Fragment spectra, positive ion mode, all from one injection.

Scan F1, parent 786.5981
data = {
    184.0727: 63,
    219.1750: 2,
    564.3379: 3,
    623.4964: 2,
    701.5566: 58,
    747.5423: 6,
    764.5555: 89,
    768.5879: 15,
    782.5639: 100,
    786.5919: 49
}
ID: Lipid: PC 36:2 (C44H84NO8P, [M+H]+). tR 5.3 min.

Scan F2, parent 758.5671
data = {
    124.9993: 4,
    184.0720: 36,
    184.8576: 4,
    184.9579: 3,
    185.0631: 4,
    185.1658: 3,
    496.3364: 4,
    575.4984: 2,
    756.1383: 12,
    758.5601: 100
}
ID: Fragments: 575.4984 C37H67O4+, 496.3364 C24H51NO7P+, 184.0720 C5H15NO4P+, 124.9993 C2H6O4P+. [M+H]+ of PC 34:2, C42H80NO8P (rule-based lipid annotation). tR 6.5 min.

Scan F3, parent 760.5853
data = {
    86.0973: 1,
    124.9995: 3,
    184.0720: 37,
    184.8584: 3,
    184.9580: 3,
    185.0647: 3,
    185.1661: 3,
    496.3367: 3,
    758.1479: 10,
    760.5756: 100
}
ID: Fragment formulas: 496.3367 C24H51NO7P+, 184.0720 C5H15NO4P+, 124.9995 C2H6O4P+. Level 3: PC 34:1 | C42H82NO8P | [M+H]+. tR 6.9 min.

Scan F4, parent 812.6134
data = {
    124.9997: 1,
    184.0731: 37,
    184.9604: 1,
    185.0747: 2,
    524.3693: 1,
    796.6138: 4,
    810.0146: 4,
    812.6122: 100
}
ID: [M+H]+ of PC 38:3, C46H86NO8P (rule-based lipid annotation). tR 7.4 min.

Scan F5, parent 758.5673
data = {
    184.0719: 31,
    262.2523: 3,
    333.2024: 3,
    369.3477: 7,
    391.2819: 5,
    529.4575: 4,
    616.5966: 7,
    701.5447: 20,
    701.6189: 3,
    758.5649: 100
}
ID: phosphatidylcholine; PC 34:2; C42H80NO8P; [M+H]+. Sum composition; the individual chains are not resolved. tR 8.4 min.

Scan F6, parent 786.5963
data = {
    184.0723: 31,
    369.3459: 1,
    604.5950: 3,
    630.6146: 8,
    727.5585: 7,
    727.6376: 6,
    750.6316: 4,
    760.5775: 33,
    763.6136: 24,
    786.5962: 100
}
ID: phosphatidylcholine; PC 36:2; C44H84NO8P; [M+H]+. tR 8.5 min.

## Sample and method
Organism: Homo sapiens
Material: plasma
Data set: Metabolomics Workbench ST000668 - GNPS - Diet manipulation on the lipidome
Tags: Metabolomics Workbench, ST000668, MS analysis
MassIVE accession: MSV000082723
